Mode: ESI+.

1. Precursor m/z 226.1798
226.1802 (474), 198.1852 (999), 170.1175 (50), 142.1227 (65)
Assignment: Composition C13H24NO2+; not identified further. Class: Fatty Acyls. Eluted at 765 s.

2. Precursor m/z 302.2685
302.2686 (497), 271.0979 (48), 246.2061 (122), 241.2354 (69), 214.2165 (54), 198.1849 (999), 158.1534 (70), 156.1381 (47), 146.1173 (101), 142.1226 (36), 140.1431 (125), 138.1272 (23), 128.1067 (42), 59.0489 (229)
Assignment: Composition C17H36NO3+; not identified further. Eluted at 774 s.

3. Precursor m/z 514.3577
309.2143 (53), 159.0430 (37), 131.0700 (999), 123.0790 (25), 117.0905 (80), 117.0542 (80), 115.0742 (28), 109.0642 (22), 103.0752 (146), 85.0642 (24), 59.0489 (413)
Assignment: C24H52NO10+; most likely C24H48O10 as [M+NH4]+. No structure assigned. Eluted at 778 s.
Structure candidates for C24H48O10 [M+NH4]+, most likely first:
  CC(O)COC(C)COC(C)COC(C)COC(C)COC(C)COC(C)COC(C)C(=O)O (in silico) (0.16)
  CC(O)COC(C)COC(C)COC(C)C(=O)OC(C)COC(C)COC(C)COC(C)CO (0.08)
  CC(O)COC(C)COC(C)COC(C)COC(C)COC(C)COC(C)COCCC(=O)O (0.04)
  other (0.72)

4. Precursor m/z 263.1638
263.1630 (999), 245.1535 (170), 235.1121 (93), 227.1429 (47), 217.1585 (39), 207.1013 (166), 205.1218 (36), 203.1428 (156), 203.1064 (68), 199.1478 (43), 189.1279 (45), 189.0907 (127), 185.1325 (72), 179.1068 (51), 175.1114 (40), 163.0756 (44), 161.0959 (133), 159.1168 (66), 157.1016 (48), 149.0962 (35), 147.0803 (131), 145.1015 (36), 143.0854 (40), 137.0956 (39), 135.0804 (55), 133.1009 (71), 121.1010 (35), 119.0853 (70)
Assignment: Composition C16H23O3+; not identified further. Eluted at 778 s.

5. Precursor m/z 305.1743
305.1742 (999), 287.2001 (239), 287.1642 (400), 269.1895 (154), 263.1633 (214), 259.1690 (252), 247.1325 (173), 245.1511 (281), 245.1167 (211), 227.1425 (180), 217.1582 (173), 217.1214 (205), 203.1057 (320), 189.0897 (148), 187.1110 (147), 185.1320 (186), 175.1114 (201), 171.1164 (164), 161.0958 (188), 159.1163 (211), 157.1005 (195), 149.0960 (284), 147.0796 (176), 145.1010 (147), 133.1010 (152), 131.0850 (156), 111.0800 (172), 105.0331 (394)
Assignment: Composition C18H25O4+; not identified further. Eluted at 778 s.

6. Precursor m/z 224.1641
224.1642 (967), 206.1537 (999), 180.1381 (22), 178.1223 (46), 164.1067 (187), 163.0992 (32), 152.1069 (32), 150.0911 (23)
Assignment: C13H22NO2+; most likely C13H21NO2 as [M+H]+. No structure assigned. Eluted at 781 s.

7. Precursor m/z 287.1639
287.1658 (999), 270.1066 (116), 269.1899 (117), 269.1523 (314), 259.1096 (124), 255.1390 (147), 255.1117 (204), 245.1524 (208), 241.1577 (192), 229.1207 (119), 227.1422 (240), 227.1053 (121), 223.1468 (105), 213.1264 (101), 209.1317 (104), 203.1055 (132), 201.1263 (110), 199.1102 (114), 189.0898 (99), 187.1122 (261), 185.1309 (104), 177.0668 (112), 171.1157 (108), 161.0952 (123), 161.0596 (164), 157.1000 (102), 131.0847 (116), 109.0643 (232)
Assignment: Composition C18H23O3+; not identified further. Eluted at 785 s.

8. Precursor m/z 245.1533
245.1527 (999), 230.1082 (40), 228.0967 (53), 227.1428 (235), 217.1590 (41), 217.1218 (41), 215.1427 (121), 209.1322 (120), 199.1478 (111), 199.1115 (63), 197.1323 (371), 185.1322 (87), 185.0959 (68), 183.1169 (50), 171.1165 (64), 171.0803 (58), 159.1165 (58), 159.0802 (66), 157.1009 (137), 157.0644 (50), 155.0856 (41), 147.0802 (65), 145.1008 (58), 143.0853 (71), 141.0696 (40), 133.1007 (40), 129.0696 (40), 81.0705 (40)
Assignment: Composition C16H21O2+; not identified further. Eluted at 800 s.

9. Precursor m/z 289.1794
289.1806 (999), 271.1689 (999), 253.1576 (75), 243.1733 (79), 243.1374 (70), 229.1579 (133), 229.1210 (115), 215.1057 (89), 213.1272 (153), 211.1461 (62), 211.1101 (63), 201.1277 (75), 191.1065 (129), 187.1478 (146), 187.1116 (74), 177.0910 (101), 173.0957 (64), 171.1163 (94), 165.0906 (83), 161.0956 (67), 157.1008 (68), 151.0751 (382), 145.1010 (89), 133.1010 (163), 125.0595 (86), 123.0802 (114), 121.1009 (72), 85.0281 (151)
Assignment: Composition C18H25O3+; not identified further. Eluted at 805 s.

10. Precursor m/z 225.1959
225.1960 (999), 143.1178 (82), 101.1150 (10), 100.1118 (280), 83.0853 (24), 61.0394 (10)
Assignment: C13H24N2O, seen as [M+H]+; assigned to Dicyclohexylurea, O=C(NC1CCCCC1)NC1CCCCC1. Class: Organic carbonic acids and derivatives. Eluted at 823 s.
Structure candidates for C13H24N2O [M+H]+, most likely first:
  Dicyclohexylurea, O=C(NC1CCCCC1)NC1CCCCC1 (0.98)
  other (0.02)

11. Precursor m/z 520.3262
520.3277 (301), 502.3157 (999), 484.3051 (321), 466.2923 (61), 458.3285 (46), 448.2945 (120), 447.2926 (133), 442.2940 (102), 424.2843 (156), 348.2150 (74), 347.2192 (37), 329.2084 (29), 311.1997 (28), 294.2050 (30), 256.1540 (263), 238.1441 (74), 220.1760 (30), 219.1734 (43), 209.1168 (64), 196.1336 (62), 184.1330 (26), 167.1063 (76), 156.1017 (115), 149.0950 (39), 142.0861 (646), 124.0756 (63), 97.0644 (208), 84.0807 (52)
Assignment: Composition C29H46NO7+; not identified further. Eluted at 824 s.

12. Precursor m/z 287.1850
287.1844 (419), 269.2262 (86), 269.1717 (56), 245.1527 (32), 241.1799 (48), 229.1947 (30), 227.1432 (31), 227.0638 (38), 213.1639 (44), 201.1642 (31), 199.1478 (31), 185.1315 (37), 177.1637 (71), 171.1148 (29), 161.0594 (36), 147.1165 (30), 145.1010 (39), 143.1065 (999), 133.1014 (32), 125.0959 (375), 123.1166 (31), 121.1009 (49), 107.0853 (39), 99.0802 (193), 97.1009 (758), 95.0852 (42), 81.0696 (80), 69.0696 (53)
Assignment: Composition C15H27O5+; not identified further. Eluted at 832 s.

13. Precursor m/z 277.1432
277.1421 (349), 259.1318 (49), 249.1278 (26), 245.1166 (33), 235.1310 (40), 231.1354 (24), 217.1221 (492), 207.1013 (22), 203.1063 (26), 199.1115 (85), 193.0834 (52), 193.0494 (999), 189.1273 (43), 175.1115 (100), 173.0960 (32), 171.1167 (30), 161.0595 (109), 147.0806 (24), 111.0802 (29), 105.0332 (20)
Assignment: Composition C16H21O4+; not identified further. Eluted at 836 s.

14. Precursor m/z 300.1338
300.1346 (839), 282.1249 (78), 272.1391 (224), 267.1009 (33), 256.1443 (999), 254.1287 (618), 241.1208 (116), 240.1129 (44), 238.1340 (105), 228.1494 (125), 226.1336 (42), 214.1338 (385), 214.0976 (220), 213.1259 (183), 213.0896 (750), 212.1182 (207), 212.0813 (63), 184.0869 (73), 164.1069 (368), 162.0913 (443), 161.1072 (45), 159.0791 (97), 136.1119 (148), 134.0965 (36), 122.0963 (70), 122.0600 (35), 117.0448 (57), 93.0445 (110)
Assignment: C16H18N3O3+; most likely C16H17N3O3 as [M+H]+. No structure assigned. Eluted at 845 s.

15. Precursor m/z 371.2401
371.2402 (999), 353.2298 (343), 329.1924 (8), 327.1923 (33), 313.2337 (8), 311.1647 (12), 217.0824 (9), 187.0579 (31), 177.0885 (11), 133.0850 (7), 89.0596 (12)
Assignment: C18H36NaO6+; most likely C18H36O6 as [M+Na]+. No structure assigned. Eluted at 847 s.

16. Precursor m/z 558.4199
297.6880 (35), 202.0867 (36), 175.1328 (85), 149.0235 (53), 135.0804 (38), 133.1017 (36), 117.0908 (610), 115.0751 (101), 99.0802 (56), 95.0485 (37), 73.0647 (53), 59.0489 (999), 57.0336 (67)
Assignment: C27H56O10, seen as [M+NH4]+; assigned to PPG (9), CC(O)COC(C)COC(C)COC(C)COC(C)COC(C)COC(C)COC(C)COC(C)CO. Class: Organooxygen compounds. Eluted at 854 s.
Structure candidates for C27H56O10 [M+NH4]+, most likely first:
  PPG (9), CC(O)COC(C)COC(C)COC(C)COC(C)COC(C)COC(C)COC(C)COC(C)CO (0.96)
  other (0.04)

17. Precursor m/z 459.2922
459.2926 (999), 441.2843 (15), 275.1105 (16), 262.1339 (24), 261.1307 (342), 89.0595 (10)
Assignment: C22H44NaO8+; most likely C22H44O8 as [M+Na]+. No structure assigned. Eluted at 856 s.

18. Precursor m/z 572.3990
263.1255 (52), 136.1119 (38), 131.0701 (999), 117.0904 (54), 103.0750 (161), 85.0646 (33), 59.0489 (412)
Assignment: C27H58NO11+; most likely C27H54O11 as [M+NH4]+. No structure assigned. Eluted at 861 s.
Structure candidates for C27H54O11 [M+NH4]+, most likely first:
  CC(O)COC(C)COC(C)COC(C)COC(C)COC(C)COC(C)COC(C)COC(C)C(=O)O (in silico) (0.10)
  CC(O)COC(C)COC(C)COC(C)C(=O)OC(C)COC(C)COC(C)COC(C)COC(C)CO (0.08)
  CC(O)COC(C)COC(C)COC(C)COC(C)COC(C)COC(C)COC(C)COCCC(=O)O (0.07)
  other (0.75)

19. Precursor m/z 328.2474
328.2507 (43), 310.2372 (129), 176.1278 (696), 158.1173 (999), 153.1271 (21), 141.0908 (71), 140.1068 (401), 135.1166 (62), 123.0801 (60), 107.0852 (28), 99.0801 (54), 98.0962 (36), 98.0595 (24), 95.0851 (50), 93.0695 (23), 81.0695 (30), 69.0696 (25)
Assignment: Level 3: C18H33NO4 | [M+H]+ | CC(C)CC1NC(=O)CCCCCCCC(C)OC(=O)CC1O or isomer. Eluted at 872 s.

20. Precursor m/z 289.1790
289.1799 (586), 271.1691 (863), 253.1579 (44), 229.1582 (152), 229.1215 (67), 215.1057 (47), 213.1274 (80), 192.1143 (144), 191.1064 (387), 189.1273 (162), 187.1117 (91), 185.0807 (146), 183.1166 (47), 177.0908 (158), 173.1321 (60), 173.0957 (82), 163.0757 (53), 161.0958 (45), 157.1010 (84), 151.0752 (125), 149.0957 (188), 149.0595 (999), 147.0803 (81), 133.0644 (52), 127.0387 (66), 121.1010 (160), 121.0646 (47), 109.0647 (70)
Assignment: Composition C18H25O3+; not identified further. Eluted at 873 s.

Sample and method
Source given for the study: environmental samples
Instrument: Q Exactive
Preparation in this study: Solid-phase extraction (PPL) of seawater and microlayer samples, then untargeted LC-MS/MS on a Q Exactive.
Material: dissolved organic matter
Setting: seaspray mesocosm
Extract: solid-phase extraction (PPL)
Project: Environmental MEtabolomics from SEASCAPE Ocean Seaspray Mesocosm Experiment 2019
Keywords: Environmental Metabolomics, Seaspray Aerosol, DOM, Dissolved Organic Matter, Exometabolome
